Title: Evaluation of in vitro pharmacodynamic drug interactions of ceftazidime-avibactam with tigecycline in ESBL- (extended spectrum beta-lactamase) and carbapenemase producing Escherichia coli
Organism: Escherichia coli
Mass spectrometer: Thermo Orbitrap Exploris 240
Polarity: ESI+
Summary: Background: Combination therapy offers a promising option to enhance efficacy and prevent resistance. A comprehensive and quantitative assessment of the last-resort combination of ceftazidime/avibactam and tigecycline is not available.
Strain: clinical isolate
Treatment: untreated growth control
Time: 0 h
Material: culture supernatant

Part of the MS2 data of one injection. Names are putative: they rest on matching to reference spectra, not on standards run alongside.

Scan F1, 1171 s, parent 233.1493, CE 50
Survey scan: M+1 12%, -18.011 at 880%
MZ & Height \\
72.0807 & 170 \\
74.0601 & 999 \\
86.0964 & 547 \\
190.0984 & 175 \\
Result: Likely formula C10H20N2O4 ([M+H]+, ion C10H21N2O4+). Estimated probability 0.98.
Peak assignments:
  72.0807 C4H10N+
  74.0601 C3H8NO+
  86.0964 C5H12N+
Ranked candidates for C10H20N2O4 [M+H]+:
  Threonylleucine, CC(C)CC(NC(=O)C(N)C(C)O)C(=O)O 0.11
  Thr-Ile, CCC(C)C(NC(=O)C(N)C(C)O)C(=O)O 0.05
  none of these 0.84

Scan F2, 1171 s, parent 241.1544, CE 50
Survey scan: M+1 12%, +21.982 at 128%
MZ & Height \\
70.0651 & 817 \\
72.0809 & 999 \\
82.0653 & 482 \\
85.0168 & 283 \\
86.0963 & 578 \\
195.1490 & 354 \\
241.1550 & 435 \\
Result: The ion is C12H21N2O3+. Likely class: Carboxylic acids and derivatives. Estimated probability 1.00.
Peak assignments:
  70.0651 C4H8N+
  72.0809 C4H10N+
  82.0653 C5H8N+
  86.0963 C5H12N+
  195.1490 C11H19N2O+
  241.1550 C12H21N2O3+ precursor

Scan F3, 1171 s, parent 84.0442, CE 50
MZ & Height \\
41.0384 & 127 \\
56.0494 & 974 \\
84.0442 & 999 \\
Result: The ion is C4H6NO+. May be an in-source fragment. Estimated probability 1.00.
Peak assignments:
  41.0384 C3H5+
  56.0494 C3H6N+
  84.0442 C4H6NO+ precursor

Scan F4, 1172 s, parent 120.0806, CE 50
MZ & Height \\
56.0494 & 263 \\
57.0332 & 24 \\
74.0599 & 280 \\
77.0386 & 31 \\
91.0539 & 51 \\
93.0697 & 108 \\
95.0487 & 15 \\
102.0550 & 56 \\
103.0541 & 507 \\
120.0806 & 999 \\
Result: The ion is C8H10N+. May be an in-source fragment. Estimated probability 1.00.
Peak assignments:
  56.0494 C3H6N+
  77.0386 C6H5+
  91.0539 C7H7+
  93.0697 C7H9+
  103.0541 C8H7+
  120.0806 C8H10N+ precursor

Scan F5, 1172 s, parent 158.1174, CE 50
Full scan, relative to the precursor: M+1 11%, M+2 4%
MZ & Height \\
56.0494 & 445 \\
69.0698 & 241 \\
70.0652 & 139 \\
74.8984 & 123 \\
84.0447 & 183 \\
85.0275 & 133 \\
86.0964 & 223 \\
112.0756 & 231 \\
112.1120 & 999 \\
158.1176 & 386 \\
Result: Likely formula C8H15NO2 ([M+H]+, ion C8H16NO2+). Likely class: Carboxylic acids and derivatives. Estimated probability 0.82.
Peak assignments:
  56.0494 C3H6N+
  69.0698 C5H9+
  70.0652 C4H8N+
  84.0447 C4H6NO+
  85.0275 C4H5O2+
  86.0964 C5H12N+
  112.0756 C6H10NO+
  112.1120 C7H14N+
  158.1176 C8H16NO2+ precursor
Ranked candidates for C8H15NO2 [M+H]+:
  2-(ethenylamino)-4-methylpentanoic acid, C=CNC(CC(C)C)C(=O)O 0.18
  2-methyl-4-(2-methylpropyl)-1,3-oxazolidin-5-one, CC(C)CC1NC(C)OC1=O 0.09
  2-(pentylideneamino)propanoic acid, CCCCC=NC(C)C(=O)O 0.06
  C=CNC(C(=O)O)C(C)CC (in silico) 0.05
  none of these 0.62

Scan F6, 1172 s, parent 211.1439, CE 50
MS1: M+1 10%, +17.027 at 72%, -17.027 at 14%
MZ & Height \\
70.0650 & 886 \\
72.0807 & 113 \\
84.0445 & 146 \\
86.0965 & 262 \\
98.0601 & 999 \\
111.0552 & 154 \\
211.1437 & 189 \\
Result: The ion is C11H19N2O2+. Estimated probability 1.00.
Peak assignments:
  70.0650 C4H8N+
  72.0807 C4H10N+
  84.0445 C4H6NO+
  86.0965 C5H12N+
  98.0601 C5H8NO+
  111.0552 C5H7N2O+
  211.1437 C11H19N2O2+ precursor

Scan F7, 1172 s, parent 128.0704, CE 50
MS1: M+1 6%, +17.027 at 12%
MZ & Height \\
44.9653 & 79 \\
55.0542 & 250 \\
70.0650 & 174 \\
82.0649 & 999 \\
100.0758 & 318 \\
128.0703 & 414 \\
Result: The ion is C6H10NO2+. Estimated probability 1.00.
Peak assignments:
  55.0542 C4H7+
  70.0650 C4H8N+
  82.0649 C5H8N+
  100.0758 C5H10NO+
  128.0703 C6H10NO2+ precursor
Ranked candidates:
  O=C(O)C1=NCCCC1 as [M+H]+ 0.31
  Isoguvacine, O=C(O)C1=CCNCC1 as [M+H]+ 0.07
  O=C(O)C1CCC(O)CN1 as [M+H-H2O]+ 0.04
  4-Methylene-proline, C=C1CNC(C(=O)O)C1 as [M+H]+ 0.04
  none of these 0.54

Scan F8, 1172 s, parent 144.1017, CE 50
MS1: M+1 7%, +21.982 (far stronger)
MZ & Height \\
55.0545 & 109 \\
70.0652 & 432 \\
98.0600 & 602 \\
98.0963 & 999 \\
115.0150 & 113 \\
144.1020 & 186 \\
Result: The ion is C7H14NO2+. Likely class: Carboxylic acids and derivatives. Estimated probability 1.00.
Peak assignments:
  55.0545 C4H7+
  70.0652 C4H8N+
  98.0600 C5H8NO+
  98.0963 C6H12N+
  144.1020 C7H14NO2+ precursor

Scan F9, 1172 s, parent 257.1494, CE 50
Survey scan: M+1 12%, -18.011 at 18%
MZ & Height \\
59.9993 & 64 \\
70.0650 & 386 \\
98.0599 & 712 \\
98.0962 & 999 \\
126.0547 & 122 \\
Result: Likely formula C12H20N2O4 ([M+H]+, ion C12H21N2O4+). Likely class: Carboxylic acids and derivatives. Estimated probability 0.76.
Peak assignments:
  70.0650 C4H8N+
  98.0599 C5H8NO+
  98.0962 C6H12N+
  126.0547 C6H8NO2+
Ranked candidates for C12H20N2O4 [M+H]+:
  CCC(C)C(NC(=O)CN1CCCC1=O)C(=O)O 0.10
  CC(C)CC(NC(=O)C1CCCN1C=O)C(=O)O (in silico) 0.06
  CCC(C)C(NC(=O)C1CCCN1C=O)C(=O)O (in silico) 0.05
  CC(C)CC(NC(=O)CN1CCCC1=O)C(=O)O 0.03
  none of these 0.76

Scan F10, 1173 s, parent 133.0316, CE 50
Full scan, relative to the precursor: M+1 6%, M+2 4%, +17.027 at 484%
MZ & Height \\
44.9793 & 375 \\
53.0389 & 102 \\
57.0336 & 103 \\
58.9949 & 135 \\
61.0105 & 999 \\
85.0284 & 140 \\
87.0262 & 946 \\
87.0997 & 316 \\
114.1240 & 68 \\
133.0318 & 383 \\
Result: The ion is C5H9O2S+. Estimated probability 1.00.
Peak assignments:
  44.9793 CHS+
  53.0389 C4H5+
  57.0336 C3H5O+
  58.9949 C2H3S+
  61.0105 C2H5S+
  85.0284 C4H5O2+
  87.0262 C4H7S+
  133.0318 C5H9O2S+ precursor

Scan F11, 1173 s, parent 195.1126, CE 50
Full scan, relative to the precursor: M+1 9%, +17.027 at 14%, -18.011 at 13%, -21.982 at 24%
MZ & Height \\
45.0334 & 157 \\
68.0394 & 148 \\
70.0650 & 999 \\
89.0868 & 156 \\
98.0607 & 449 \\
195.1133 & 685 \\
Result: Likely formula C10H14N2O2 ([M+H]+, ion C10H15N2O2+). Estimated probability 0.91.
Peak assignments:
  45.0334 C2H5O+
  70.0650 C4H8N+
  98.0607 C5H8NO+
  195.1133 C10H15N2O2+ precursor
Ranked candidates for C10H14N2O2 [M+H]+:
  O=C1C2CCCN2C(=O)C2CCCN12 0.26
  none of these 0.74

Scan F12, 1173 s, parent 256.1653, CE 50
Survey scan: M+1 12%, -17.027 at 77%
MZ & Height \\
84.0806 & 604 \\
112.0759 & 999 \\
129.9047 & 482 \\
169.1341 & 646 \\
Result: The ion is C12H22N3O3+. Estimated probability 0.96.
Peak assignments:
  84.0806 C5H10N+
  112.0759 C6H10NO+
  169.1341 C9H17N2O+
Ranked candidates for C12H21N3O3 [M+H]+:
  Pyrrolysine, CC1CC=NC1C(=O)NCCCCC(N)C(=O)O 0.20
  COC(=O)C1CNCCN1C(=O)C1CCNCC1 0.03
  none of these 0.77

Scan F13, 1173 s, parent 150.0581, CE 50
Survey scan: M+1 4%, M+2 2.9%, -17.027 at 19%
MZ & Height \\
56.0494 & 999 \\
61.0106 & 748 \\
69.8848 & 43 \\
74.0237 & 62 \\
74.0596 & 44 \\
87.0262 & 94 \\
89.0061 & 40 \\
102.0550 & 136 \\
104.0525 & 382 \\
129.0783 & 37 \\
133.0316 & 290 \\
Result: Methionine, C5H11NO2S, [M+H]+, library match (level 2). SMILES CSCCC(N)C(=O)O.
Peak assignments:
  56.0494 C3H6N+
  61.0106 C2H5S+
  74.0237 C2H4NO2+
  74.0596 C3H8NO+
  87.0262 C4H7S+
  102.0550 C4H8NO2+
  104.0525 C4H10NS+
  133.0316 C5H9O2S+

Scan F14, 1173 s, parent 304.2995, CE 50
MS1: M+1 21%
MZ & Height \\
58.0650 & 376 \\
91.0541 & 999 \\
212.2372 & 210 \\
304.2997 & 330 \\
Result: Benzododecinium, CCCCCCCCCCCC[N+](C)(C)Cc1ccccc1 or a close isomer (C21H38N, [M]+). Estimated probability 0.97.
Peak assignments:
  58.0650 C3H8N+
  91.0541 C7H7+
  212.2372 C14H30N+
  304.2997 C21H38N+ precursor
Ranked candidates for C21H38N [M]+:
  Benzododecinium, CCCCCCCCCCCC[N+](C)(C)Cc1ccccc1 0.97
  none of these 0.03

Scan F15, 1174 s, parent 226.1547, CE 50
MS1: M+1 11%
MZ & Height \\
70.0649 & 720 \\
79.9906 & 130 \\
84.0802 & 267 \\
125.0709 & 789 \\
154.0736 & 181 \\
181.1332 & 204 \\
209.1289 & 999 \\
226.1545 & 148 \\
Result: Likely formula C11H19N3O2 ([M+H]+, ion C11H20N3O2+). Likely class: Carboxylic acids and derivatives. Estimated probability 0.82.
Peak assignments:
  70.0649 C4H8N+
  84.0802 C5H10N+
  125.0709 C6H9N2O+
  154.0736 C7H10N2O2+•
  181.1332 C10H17N2O+
  209.1289 C11H17N2O2+
  226.1545 C11H20N3O2+ precursor
Ranked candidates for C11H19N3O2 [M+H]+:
  NCCCCC1NC(=O)C2CCCN2C1=O 0.30
  none of these 0.70

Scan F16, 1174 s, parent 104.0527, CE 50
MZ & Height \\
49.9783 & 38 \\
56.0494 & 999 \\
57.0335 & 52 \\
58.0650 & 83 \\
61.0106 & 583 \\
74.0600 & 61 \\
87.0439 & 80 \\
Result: The ion is C4H10NS+. May be an in-source fragment. Estimated probability 1.00.
Peak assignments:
  56.0494 C3H6N+
  58.0650 C3H8N+
  61.0106 C2H5S+

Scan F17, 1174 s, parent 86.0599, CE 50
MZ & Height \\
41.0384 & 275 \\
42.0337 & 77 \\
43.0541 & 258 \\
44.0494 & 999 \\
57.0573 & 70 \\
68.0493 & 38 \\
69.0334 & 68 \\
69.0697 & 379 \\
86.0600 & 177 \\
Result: Likely formula C4H7NO ([M+H]+, ion C4H8NO+). Estimated probability 0.90.
Peak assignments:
  41.0384 C3H5+
  42.0337 C2H4N+
  43.0541 C3H7+
  44.0494 C2H6N+
  69.0334 C4H5O+
  86.0600 C4H8NO+ precursor
Ranked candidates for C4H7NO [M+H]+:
  pyrrolidin-3-one, O=C1CCNC1 0.10
  2-methylazetidin-3-one, CC1NCC1=O 0.03
  none of these 0.87

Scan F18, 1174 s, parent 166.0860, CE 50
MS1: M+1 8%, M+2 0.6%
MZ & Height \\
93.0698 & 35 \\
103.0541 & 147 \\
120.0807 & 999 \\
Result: Level 2: Phenylalanine | C9H11NO2 | [M+H]+ | NC(Cc1ccccc1)C(=O)O.
Peak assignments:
  93.0698 C7H9+
  103.0541 C8H7+
  120.0807 C8H10N+

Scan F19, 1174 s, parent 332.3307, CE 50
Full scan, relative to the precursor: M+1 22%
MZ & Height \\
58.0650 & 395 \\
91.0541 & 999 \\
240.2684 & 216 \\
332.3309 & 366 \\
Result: Benzyl-dimethyl-tetradecylammonium, CCCCCCCCCCCCCC[N+](C)(C)Cc1ccccc1 or a close isomer (C23H42N, [M]+). Estimated probability 0.96.
Peak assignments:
  58.0650 C3H8N+
  91.0541 C7H7+
  240.2684 C16H34N+
  332.3309 C23H42N+ precursor
Ranked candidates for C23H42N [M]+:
  Benzyl-dimethyl-tetradecylammonium, CCCCCCCCCCCCCC[N+](C)(C)Cc1ccccc1 0.96
  none of these 0.04

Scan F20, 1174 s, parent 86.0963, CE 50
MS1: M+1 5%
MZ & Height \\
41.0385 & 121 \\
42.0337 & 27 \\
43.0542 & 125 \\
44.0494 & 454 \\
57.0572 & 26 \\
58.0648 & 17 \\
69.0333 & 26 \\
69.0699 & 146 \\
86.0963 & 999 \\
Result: The ion is C5H12N+. Estimated probability 1.00.
Peak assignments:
  41.0385 C3H5+
  42.0337 C2H4N+
  43.0542 C3H7+
  44.0494 C2H6N+
  69.0699 C5H9+
  86.0963 C5H12N+ precursor

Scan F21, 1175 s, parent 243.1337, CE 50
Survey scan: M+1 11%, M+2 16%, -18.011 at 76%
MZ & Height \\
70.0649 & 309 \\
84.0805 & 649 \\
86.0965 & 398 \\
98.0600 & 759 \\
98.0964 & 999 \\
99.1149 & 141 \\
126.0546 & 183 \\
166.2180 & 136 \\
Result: The ion is C11H19N2O4+. Estimated probability 0.99.
Peak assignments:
  70.0649 C4H8N+
  84.0805 C5H10N+
  86.0965 C5H12N+
  98.0600 C5H8NO+
  98.0964 C6H12N+
  126.0546 C6H8NO2+

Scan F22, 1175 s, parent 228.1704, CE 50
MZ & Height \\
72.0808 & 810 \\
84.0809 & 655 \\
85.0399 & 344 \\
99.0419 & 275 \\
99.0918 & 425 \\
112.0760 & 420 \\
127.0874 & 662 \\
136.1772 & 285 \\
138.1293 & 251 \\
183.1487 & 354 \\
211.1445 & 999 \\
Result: The ion is C11H22N3O2+. Estimated probability 0.97.
Peak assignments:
  72.0808 C4H10N+
  84.0809 C5H10N+
  85.0399 C3H5N2O+
  99.0918 C5H11N2+
  112.0760 C6H10NO+
  127.0874 C6H11N2O+
  183.1487 C10H19N2O+
  211.1445 C11H19N2O2+
Ranked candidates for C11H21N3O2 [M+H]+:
  3-(4-aminobutyl)-6-propan-2-ylpiperazine-2,5-dione, CC(C)C1NC(=O)C(CCCCN)NC1=O (in silico) 0.10
  none of these 0.90

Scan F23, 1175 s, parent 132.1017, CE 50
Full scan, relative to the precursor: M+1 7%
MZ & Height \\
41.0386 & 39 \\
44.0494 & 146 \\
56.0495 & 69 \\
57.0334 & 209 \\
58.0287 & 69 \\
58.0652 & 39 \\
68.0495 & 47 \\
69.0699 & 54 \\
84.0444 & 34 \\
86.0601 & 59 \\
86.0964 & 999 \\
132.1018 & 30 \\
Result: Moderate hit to Leucine, CC(C)CC(N)C(=O)O; C6H13NO2 as [M+H]+. The formula is firmer than the structure.
Peak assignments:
  41.0386 C3H5+
  44.0494 C2H6N+
  69.0699 C5H9+
  86.0964 C5H12N+
  132.1018 C6H14NO2+ precursor

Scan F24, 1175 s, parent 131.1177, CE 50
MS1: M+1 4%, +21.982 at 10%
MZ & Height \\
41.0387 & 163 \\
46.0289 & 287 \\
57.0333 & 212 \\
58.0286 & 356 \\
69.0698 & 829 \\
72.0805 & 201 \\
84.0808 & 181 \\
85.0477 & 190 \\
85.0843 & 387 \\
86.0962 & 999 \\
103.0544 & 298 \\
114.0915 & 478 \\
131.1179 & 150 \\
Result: Likely formula C6H14N2O ([M+H]+, ion C6H15N2O+). Estimated probability 0.97.
Peak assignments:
  41.0387 C3H5+
  46.0289 CH4NO+
  57.0333 C3H5O+
  58.0286 C2H4NO+
  69.0698 C5H9+
  72.0805 C4H10N+
  84.0808 C5H10N+
  86.0962 C5H12N+
  114.0915 C6H12NO+
  131.1179 C6H15N2O+ precursor
Ranked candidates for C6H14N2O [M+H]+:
  N-(5-aminopentyl)formamide, NCCCCCNC=O 0.45
  none of these 0.55

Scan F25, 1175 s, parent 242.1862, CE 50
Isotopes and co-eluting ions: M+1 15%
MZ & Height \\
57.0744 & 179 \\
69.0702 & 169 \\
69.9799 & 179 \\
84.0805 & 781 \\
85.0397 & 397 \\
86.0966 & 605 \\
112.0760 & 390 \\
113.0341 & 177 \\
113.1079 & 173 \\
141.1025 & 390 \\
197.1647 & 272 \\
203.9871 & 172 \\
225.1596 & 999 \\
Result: The ion is C12H24N3O2+. Estimated probability 0.98.
Peak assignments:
  69.0702 C5H9+
  84.0805 C5H10N+
  85.0397 C3H5N2O+
  86.0966 C5H12N+
  112.0760 C6H10NO+
  113.0341 C4H5N2O2+
  113.1079 C6H13N2+
  141.1025 C7H13N2O+
  197.1647 C11H21N2O+
  225.1596 C12H21N2O2+

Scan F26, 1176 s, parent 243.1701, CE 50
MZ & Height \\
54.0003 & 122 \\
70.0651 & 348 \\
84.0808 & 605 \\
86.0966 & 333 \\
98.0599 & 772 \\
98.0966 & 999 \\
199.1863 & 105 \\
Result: The ion is C12H23N2O3+. Estimated probability 0.96.
Peak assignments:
  70.0651 C4H8N+
  84.0808 C5H10N+
  86.0966 C5H12N+
  98.0599 C5H8NO+
  98.0966 C6H12N+

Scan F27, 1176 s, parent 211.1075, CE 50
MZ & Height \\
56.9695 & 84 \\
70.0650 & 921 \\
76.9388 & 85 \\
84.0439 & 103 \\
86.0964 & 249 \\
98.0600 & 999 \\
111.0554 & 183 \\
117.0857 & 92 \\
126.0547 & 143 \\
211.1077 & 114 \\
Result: The ion is C10H15N2O3+. Estimated probability 0.99.
Peak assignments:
  70.0650 C4H8N+
  84.0439 C4H6NO+
  86.0964 C5H12N+
  98.0600 C5H8NO+
  111.0554 C5H7N2O+
  126.0547 C6H8NO2+
  211.1077 C10H15N2O3+ precursor
Ranked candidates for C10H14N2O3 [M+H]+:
  Cyclic-Pro-hyp, O=C1C2CC(O)CN2C(=O)C2CCCN12 0.10
  none of these 0.90

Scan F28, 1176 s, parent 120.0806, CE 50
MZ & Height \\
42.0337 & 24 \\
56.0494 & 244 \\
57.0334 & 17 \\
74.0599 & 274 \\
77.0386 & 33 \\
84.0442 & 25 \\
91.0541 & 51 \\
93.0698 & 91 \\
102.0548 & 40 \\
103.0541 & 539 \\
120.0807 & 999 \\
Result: The ion is C8H10N+. May be an in-source fragment. Estimated probability 1.00.
Peak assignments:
  42.0337 C2H4N+
  56.0494 C3H6N+
  77.0386 C6H5+
  91.0541 C7H7+
  93.0698 C7H9+
  103.0541 C8H7+
  120.0807 C8H10N+ precursor

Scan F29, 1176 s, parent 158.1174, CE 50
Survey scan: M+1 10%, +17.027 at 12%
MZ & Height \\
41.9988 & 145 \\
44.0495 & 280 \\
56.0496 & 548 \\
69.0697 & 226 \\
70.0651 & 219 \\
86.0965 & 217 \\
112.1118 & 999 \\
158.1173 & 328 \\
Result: Likely formula C8H15NO2 ([M+H]+, ion C8H16NO2+). Likely class: Carboxylic acids and derivatives. Estimated probability 0.86.
Peak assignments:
  44.0495 C2H6N+
  56.0496 C3H6N+
  69.0697 C5H9+
  70.0651 C4H8N+
  86.0965 C5H12N+
  112.1118 C7H14N+
  158.1173 C8H16NO2+ precursor
Ranked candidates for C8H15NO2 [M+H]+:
  2-(ethenylamino)-4-methylpentanoic acid, C=CNC(CC(C)C)C(=O)O 0.19
  2-methyl-4-(2-methylpropyl)-1,3-oxazolidin-5-one, CC(C)CC1NC(C)OC1=O 0.09
  2-(pentylideneamino)propanoic acid, CCCCC=NC(C)C(=O)O 0.06
  C=CNC(C(=O)O)C(C)CC (in silico) 0.05
  none of these 0.61
